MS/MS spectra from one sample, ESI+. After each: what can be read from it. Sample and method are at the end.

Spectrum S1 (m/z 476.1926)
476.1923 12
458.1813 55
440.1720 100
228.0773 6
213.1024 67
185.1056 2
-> Likely formula C25H25N5O5 ([M+H]+, ion C25H26N5O5+). Likely class: Diazanaphthalenes. Eluted at 275 s.
Chance of each structure for C25H25N5O5 [M+H]+: CC1(C)NC2N(C1=O)c1ccccc1C2(O)CC1C(=O)NC(C)(O)c2nc3ccccc3c(=O)n21 (in silico), p=0.19 | none of these, p=0.81
Peak formulas, by exact mass: m/z 476.1923 C25H26N5O5+ precursor | m/z 458.1813 C25H24N5O4+ | m/z 440.1720 C25H22N5O3+ | m/z 228.0773 C12H10N3O2+ | m/z 213.1024 C13H13N2O+

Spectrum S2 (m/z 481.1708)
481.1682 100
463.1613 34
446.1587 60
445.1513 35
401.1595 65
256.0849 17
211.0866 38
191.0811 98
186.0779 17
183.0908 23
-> Likely formula C24H24N4O7 ([M+H]+, ion C24H25N4O7+). Eluted at 275 s.
Chance of each structure for C24H24N4O7 [M+H]+: CC(O)c1nc2ccccc2c(=O)n1C(CC1(O)c2ccccc2N2C(=O)C(C)N(O)C21)C(=O)O (in silico), p=0.10 | none of these, p=0.90
Peak formulas, by exact mass: m/z 481.1682 C24H25N4O7+ precursor | m/z 463.1613 C24H23N4O6+ | m/z 446.1587 C24H22N4O5+• | m/z 445.1513 C24H21N4O5+ | m/z 256.0849 C14H12N2O3+• | m/z 211.0866 C13H11N2O+ | m/z 191.0811 C10H11N2O2+ | m/z 186.0779 C11H10N2O+• | m/z 183.0908 C12H11N2+

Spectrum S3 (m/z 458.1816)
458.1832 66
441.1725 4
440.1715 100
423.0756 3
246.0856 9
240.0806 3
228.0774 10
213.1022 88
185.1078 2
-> Composition C25H24N5O4+; not identified further. Likely class: Diazanaphthalenes. Eluted at 276 s.
Peak formulas, by exact mass: m/z 458.1832 C25H24N5O4+ precursor | m/z 440.1715 C25H22N5O3+ | m/z 246.0856 C12H12N3O3+ | m/z 228.0774 C12H10N3O2+ | m/z 213.1022 C13H13N2O+

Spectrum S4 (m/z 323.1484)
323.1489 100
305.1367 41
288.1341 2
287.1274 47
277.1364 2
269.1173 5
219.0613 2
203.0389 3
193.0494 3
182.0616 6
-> Likely formula C17H22O6 ([M+H]+, ion C17H23O6+). Eluted at 276 s.
Peak formulas, by exact mass: m/z 323.1489 C17H23O6+ precursor | m/z 305.1367 C17H21O5+ | m/z 287.1274 C17H19O4+ | m/z 269.1173 C17H17O3+ | m/z 193.0494 C10H9O4+

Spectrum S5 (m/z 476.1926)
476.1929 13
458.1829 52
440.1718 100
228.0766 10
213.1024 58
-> Likely formula C25H25N5O5 ([M+H]+, ion C25H26N5O5+). Likely class: Diazanaphthalenes. Eluted at 277 s.
Chance of each structure for C25H25N5O5 [M+H]+: CC1(C)NC2N(C1=O)c1ccccc1C2(O)CC1C(=O)NC(C)(O)c2nc3ccccc3c(=O)n21 (in silico), p=0.19 | none of these, p=0.81
Peak formulas, by exact mass: m/z 476.1929 C25H26N5O5+ precursor | m/z 458.1829 C25H24N5O4+ | m/z 440.1718 C25H22N5O3+ | m/z 228.0766 C12H10N3O2+ | m/z 213.1024 C13H13N2O+

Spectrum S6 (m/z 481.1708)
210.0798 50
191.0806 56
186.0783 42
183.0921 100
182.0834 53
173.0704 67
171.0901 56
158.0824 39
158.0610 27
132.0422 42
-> Composition C24H25N4O7+; not identified further. Another ion of the same compound would help confirm this. Eluted at 277 s.
Peak formulas, by exact mass: m/z 210.0798 C13H10N2O+• | m/z 191.0806 C10H11N2O2+ | m/z 186.0783 C11H10N2O+• | m/z 183.0921 C12H11N2+ | m/z 182.0834 C12H10N2+• | m/z 173.0704 C10H9N2O+ | m/z 158.0610 C10H8NO+

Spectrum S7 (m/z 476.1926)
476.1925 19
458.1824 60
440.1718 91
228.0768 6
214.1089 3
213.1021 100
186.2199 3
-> Likely formula C25H25N5O5 ([M+H]+, ion C25H26N5O5+). Likely class: Diazanaphthalenes. Eluted at 279 s.
Chance of each structure for C25H25N5O5 [M+H]+: CC1(C)NC2N(C1=O)c1ccccc1C2(O)CC1C(=O)NC(C)(O)c2nc3ccccc3c(=O)n21 (in silico), p=0.19 | none of these, p=0.81
Peak formulas, by exact mass: m/z 476.1925 C25H26N5O5+ precursor | m/z 458.1824 C25H24N5O4+ | m/z 440.1718 C25H22N5O3+ | m/z 228.0768 C12H10N3O2+ | m/z 213.1021 C13H13N2O+

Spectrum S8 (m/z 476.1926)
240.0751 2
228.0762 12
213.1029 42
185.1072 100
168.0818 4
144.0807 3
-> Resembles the [M+H]+ spectrum of Scequinadoline I (CC(C)C1(O)NC(=O)C(CC2(O)c3ccccc3N3C(=O)C(C)(C)NC32)n2c1nc1ccccc1c2=O, m/z 504.2241); the precursor differs by -C2H4. Ion C25H26N5O5+, neutral C25H25N5O5. Treat the relationship as a lead only. Eluted at 279 s.
Peak formulas, by exact mass: m/z 240.0751 C13H10N3O2+ | m/z 228.0762 C12H10N3O2+ | m/z 213.1029 C13H13N2O+ | m/z 185.1072 C12H13N2+ | m/z 168.0818 C12H10N+ | m/z 144.0807 C10H10N+

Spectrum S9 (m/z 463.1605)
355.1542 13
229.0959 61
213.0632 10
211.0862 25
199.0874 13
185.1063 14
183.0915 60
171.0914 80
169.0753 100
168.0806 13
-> Likely formula C24H22N4O6 ([M+H]+, ion C24H23N4O6+). Eluted at 281 s.
Peak formulas, by exact mass: m/z 229.0959 C13H13N2O2+ | m/z 211.0862 C13H11N2O+ | m/z 199.0874 C12H11N2O+ | m/z 185.1063 C12H13N2+ | m/z 183.0915 C12H11N2+ | m/z 171.0914 C11H11N2+ | m/z 169.0753 C11H9N2+ | m/z 168.0806 C12H10N+

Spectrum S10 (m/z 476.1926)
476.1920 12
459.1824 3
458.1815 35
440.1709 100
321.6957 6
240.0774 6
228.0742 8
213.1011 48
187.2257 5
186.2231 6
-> Likely formula C25H25N5O5 ([M+H]+, ion C25H26N5O5+). Likely class: Diazanaphthalenes. Eluted at 281 s.
Chance of each structure for C25H25N5O5 [M+H]+: CC1(C)NC2N(C1=O)c1ccccc1C2(O)CC1C(=O)NC(C)(O)c2nc3ccccc3c(=O)n21 (in silico), p=0.19 | none of these, p=0.81
Peak formulas, by exact mass: m/z 476.1920 C25H26N5O5+ precursor | m/z 458.1815 C25H24N5O4+ | m/z 440.1709 C25H22N5O3+ | m/z 240.0774 C13H10N3O2+ | m/z 213.1011 C13H13N2O+

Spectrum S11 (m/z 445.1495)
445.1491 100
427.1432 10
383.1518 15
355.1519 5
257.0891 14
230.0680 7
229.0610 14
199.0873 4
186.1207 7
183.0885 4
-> Composition C24H21N4O5+; not identified further. Eluted at 281 s.
Peak formulas, by exact mass: m/z 445.1491 C24H21N4O5+ precursor | m/z 383.1518 C23H19N4O2+ | m/z 257.0891 C9H13N4O5+ | m/z 230.0680 C12H10N2O3+• | m/z 229.0610 C12H9N2O3+ | m/z 199.0873 C12H11N2O+

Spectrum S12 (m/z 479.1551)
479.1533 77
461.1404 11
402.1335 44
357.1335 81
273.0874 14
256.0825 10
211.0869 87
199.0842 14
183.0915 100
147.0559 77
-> Likely formula C24H22N4O7 ([M+H]+, ion C24H23N4O7+). Likely class: Carboxylic acids and derivatives. Eluted at 282 s.
Peak formulas, by exact mass: m/z 479.1533 C24H23N4O7+ precursor | m/z 273.0874 C14H13N2O4+ | m/z 256.0825 C11H14NO6+ | m/z 211.0869 C13H11N2O+ | m/z 199.0842 C9H13NO4+• | m/z 183.0915 C12H11N2+ | m/z 147.0559 C8H7N2O+

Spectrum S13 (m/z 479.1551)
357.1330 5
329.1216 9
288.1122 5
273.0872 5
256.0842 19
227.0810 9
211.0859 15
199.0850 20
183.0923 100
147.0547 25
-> Likely formula C24H22N4O7 ([M+H]+, ion C24H23N4O7+). Likely class: Carboxylic acids and derivatives. Eluted at 282 s.
Peak formulas, by exact mass: m/z 288.1122 C18H14N3O+ | m/z 273.0872 C14H13N2O4+ | m/z 256.0842 C14H12N2O3+• | m/z 227.0810 C13H11N2O2+ | m/z 211.0859 C13H11N2O+ | m/z 199.0850 C9H13NO4+• | m/z 183.0923 C12H11N2+ | m/z 147.0547 C8H7N2O+

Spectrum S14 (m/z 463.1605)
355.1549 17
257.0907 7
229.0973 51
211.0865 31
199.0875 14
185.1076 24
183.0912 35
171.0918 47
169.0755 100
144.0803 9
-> Likely formula C24H22N4O6 ([M+H]+, ion C24H23N4O6+). Eluted at 283 s.
Peak formulas, by exact mass: m/z 257.0907 C14H13N2O3+ | m/z 229.0973 C13H13N2O2+ | m/z 211.0865 C13H11N2O+ | m/z 199.0875 C12H11N2O+ | m/z 185.1076 C12H13N2+ | m/z 183.0912 C12H11N2+ | m/z 171.0918 C11H11N2+ | m/z 169.0755 C11H9N2+ | m/z 144.0803 C10H10N+

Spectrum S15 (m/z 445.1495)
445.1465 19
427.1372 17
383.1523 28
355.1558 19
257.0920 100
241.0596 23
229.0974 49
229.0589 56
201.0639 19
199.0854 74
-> Composition C24H21N4O5+; not identified further. Eluted at 283 s.
Peak formulas, by exact mass: m/z 445.1465 C24H21N4O5+ precursor | m/z 427.1372 C24H19N4O4+ | m/z 383.1523 C23H19N4O2+ | m/z 355.1558 C22H19N4O+ | m/z 257.0920 C14H13N2O3+ | m/z 241.0596 C13H9N2O3+ | m/z 229.0974 C13H13N2O2+ | m/z 201.0639 C8H11NO5+• | m/z 199.0854 C12H11N2O+

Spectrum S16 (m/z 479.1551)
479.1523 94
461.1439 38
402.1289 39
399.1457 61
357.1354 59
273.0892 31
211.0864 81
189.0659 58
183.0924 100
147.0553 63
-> Likely formula C24H22N4O7 ([M+H]+, ion C24H23N4O7+). Likely class: Carboxylic acids and derivatives. Eluted at 283 s.
Peak formulas, by exact mass: m/z 479.1523 C24H23N4O7+ precursor | m/z 461.1439 C24H21N4O6+ | m/z 402.1289 C19H20N3O7+ | m/z 211.0864 C13H11N2O+ | m/z 189.0659 C10H9N2O2+ | m/z 183.0924 C12H11N2+ | m/z 147.0553 C8H7N2O+

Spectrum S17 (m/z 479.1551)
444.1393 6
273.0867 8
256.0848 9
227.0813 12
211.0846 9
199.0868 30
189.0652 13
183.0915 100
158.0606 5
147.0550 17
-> Likely formula C24H22N4O7 ([M+H]+, ion C24H23N4O7+). Likely class: Carboxylic acids and derivatives. Eluted at 283 s.
Peak formulas, by exact mass: m/z 273.0867 C14H13N2O4+ | m/z 227.0813 C13H11N2O2+ | m/z 199.0868 C12H11N2O+ | m/z 189.0652 C10H9N2O2+ | m/z 183.0915 C12H11N2+ | m/z 158.0606 C10H8NO+ | m/z 147.0550 C8H7N2O+

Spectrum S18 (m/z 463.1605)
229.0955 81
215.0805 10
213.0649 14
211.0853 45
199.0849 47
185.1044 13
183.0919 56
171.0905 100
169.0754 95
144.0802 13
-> Likely formula C24H22N4O6 ([M+H]+, ion C24H23N4O6+). Eluted at 284 s.
Peak formulas, by exact mass: m/z 229.0955 C13H13N2O2+ | m/z 215.0805 C12H11N2O2+ | m/z 213.0649 C12H9N2O2+ | m/z 211.0853 C13H11N2O+ | m/z 199.0849 C9H13NO4+• | m/z 183.0919 C12H11N2+ | m/z 171.0905 C11H11N2+ | m/z 169.0754 C11H9N2+ | m/z 144.0802 C10H10N+

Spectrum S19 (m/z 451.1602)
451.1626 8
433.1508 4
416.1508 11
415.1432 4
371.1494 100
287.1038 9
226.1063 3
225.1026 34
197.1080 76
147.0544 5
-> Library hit: c1ccc2ncn(C(CC3(O)c4ccccc4N4C(=O)C(C)(C)N(O)C43)C(=O)O)c(=O)c2c1; C23H22N4O6; [M+H]+. A positional isomer or stereoisomer could give the same spectrum. Class: Organoheterocyclic compounds / Diazanaphthalenes. Eluted at 285 s.
Peak formulas, by exact mass: m/z 451.1626 C23H23N4O6+ precursor | m/z 287.1038 C15H15N2O4+ | m/z 225.1026 C14H13N2O+ | m/z 197.1080 C13H13N2+ | m/z 147.0544 C8H7N2O+ from *n1cnc2ccccc2c1=O

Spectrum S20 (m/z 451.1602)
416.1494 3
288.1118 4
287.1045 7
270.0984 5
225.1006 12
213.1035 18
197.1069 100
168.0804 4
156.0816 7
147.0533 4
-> Level 2: C23H22N4O6 | [M+H]+ | CC1(C)C(=O)N2c3ccccc3C(O)(CC(C(=O)O)n3cnc4ccccc4c3=O)C2N1O Isomers are not excluded. Class: Organoheterocyclic compounds / Diazanaphthalenes. Eluted at 285 s.
Peak formulas, by exact mass: m/z 288.1118 C18H14N3O+ | m/z 270.0984 C12H16NO6+ | m/z 225.1006 C14H13N2O+ | m/z 213.1035 C13H13N2O+ | m/z 197.1069 C13H13N2+ | m/z 156.0816 C11H10N+

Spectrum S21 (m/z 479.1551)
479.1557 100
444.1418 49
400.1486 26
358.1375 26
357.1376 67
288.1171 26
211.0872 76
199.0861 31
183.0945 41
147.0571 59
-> Likely formula C24H22N4O7 ([M+H]+, ion C24H23N4O7+). Likely class: Carboxylic acids and derivatives. Eluted at 286 s.
Peak formulas, by exact mass: m/z 479.1557 C24H23N4O7+ precursor | m/z 444.1418 C24H20N4O5+• | m/z 358.1375 C18H20N3O5+ | m/z 357.1376 C23H19NO3+• | m/z 211.0872 C13H11N2O+ | m/z 199.0861 C12H11N2O+

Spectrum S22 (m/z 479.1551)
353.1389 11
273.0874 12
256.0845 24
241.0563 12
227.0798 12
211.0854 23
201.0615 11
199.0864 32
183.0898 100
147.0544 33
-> Likely formula C24H22N4O7 ([M+H]+, ion C24H23N4O7+). Likely class: Carboxylic acids and derivatives. Eluted at 286 s.
Peak formulas, by exact mass: m/z 273.0874 C14H13N2O4+ | m/z 256.0845 C14H12N2O3+• | m/z 241.0563 C8H9N4O5+ | m/z 227.0798 C10H13NO5+• | m/z 211.0854 C13H11N2O+ | m/z 201.0615 C6H9N4O4+ | m/z 199.0864 C12H11N2O+ | m/z 183.0898 C9H13NO3+• | m/z 147.0544 C8H7N2O+

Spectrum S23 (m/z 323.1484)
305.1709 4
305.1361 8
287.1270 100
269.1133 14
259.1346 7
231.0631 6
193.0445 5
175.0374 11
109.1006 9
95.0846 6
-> Likely formula C17H22O6 ([M+H]+, ion C17H23O6+). Eluted at 287 s.
Peak formulas, by exact mass: m/z 305.1361 C17H21O5+ | m/z 287.1270 C17H19O4+ | m/z 109.1006 C8H13+ | m/z 95.0846 C7H11+

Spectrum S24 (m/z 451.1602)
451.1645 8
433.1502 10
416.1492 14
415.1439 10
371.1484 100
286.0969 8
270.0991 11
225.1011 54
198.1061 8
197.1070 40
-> C23H22N4O6, [M+H]+, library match (level 2). SMILES CC1(C)C(=O)N2c3ccccc3C(O)(CC(C(=O)O)n3cnc4ccccc4c3=O)C2N1O. Compound class: Organoheterocyclic compounds / Diazanaphthalenes. Eluted at 287 s.
Peak formulas, by exact mass: m/z 451.1645 C23H23N4O6+ precursor | m/z 416.1492 C23H20N4O4+• | m/z 286.0969 C18H12N3O+ | m/z 270.0991 C15H14N2O3+• | m/z 225.1011 C14H13N2O+ | m/z 197.1070 C13H13N2+

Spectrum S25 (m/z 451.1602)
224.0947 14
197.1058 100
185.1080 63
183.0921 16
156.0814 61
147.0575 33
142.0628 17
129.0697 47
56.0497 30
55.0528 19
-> Level 3: C23H22N4O6 | [M+H]+ | CC1(C)C(=O)N2c3ccccc3C(O)(CC(C(=O)O)n3cnc4ccccc4c3=O)C2N1O or isomer. Compound class: Organoheterocyclic compounds / Diazanaphthalenes. Eluted at 287 s.
Peak formulas, by exact mass: m/z 224.0947 C14H12N2O+• | m/z 197.1058 C10H15NO3+• | m/z 185.1080 C12H13N2+ | m/z 183.0921 C12H11N2+ | m/z 156.0814 C11H10N+ | m/z 129.0697 C10H9+ | m/z 56.0497 C3H6N+

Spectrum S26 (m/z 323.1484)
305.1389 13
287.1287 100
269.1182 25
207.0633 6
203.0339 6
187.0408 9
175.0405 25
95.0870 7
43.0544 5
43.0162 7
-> Likely formula C17H22O6 ([M+H]+, ion C17H23O6+). Eluted at 291 s.
Peak formulas, by exact mass: m/z 305.1389 C17H21O5+ | m/z 287.1287 C17H19O4+ | m/z 269.1182 C17H17O3+ | m/z 43.0544 C3H7+

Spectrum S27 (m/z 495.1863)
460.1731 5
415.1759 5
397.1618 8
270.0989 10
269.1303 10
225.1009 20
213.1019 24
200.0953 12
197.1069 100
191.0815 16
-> Likely formula C25H26N4O7 ([M+H]+, ion C25H27N4O7+). Likely class: Carboxylic acids and derivatives. Eluted at 293 s.
Chance of each structure for C25H26N4O7 [M+H]+: CC(O)c1nc2ccccc2c(=O)n1C(CC1(O)c2ccccc2N2C(=O)C(C)(C)N(O)C21)C(=O)O (in silico), p=0.19 | none of these, p=0.81
Peak formulas, by exact mass: m/z 397.1618 C23H25O6+ | m/z 225.1009 C14H13N2O+ | m/z 213.1019 C13H13N2O+ | m/z 200.0953 C12H12N2O+• | m/z 197.1069 C13H13N2+ | m/z 191.0815 C10H11N2O2+

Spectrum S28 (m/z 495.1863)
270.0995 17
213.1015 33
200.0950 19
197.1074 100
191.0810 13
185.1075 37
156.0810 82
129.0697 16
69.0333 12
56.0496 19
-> Level 3: related to the [M+H]+ ion of a known compound, CC1(C)C(=O)N2c3ccccc3C(O)(CC(C(=O)O)n3cnc4ccccc4c3=O)C2N1O, with +C2H4O (+44.0262 Da). That gives C25H26N4O7 ([M+H]+). The formula is firmer than the structure. Eluted at 293 s.
Peak formulas, by exact mass: m/z 213.1015 C13H13N2O+ | m/z 197.1074 C13H13N2+ | m/z 191.0810 C10H11N2O2+ | m/z 185.1075 C12H13N2+ | m/z 156.0810 C11H10N+ | m/z 129.0697 C10H9+ | m/z 69.0333 C4H5O+ | m/z 56.0496 C3H6N+

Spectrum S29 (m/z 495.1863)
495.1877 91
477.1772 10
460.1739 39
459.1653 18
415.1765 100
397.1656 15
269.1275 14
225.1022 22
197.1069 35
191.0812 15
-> Likely formula C25H26N4O7 ([M+H]+, ion C25H27N4O7+). Eluted at 295 s.
Peak formulas, by exact mass: m/z 495.1877 C25H27N4O7+ precursor | m/z 477.1772 C25H25N4O6+ | m/z 460.1739 C25H24N4O5+• | m/z 459.1653 C25H23N4O5+ | m/z 269.1275 C16H17N2O2+ | m/z 225.1022 C14H13N2O+ | m/z 197.1069 C13H13N2+ | m/z 191.0812 C10H11N2O2+

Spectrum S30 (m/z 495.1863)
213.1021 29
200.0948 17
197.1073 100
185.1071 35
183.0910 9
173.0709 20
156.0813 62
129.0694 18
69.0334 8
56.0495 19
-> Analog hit: a known compound | CC1(C)C(=O)N2c3ccccc3C(O)(CC(C(=O)O)n3cnc4ccccc4c3=O)C2N1O | [M+H]+ | delta +44.0262 | +C2H4O. So [M+H]+ of C25H26N4O7. The link is tentative. Eluted at 295 s.
Peak formulas, by exact mass: m/z 213.1021 C13H13N2O+ | m/z 197.1073 C13H13N2+ | m/z 185.1071 C12H13N2+ | m/z 183.0910 C12H11N2+ | m/z 156.0813 C11H10N+ | m/z 129.0694 C10H9+ | m/z 69.0334 C4H5O+ | m/z 56.0495 C3H6N+

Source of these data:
Organism: Penicillium atrosanguineum
Acquired on: 6545 Q-TOF LC/MS
Preparation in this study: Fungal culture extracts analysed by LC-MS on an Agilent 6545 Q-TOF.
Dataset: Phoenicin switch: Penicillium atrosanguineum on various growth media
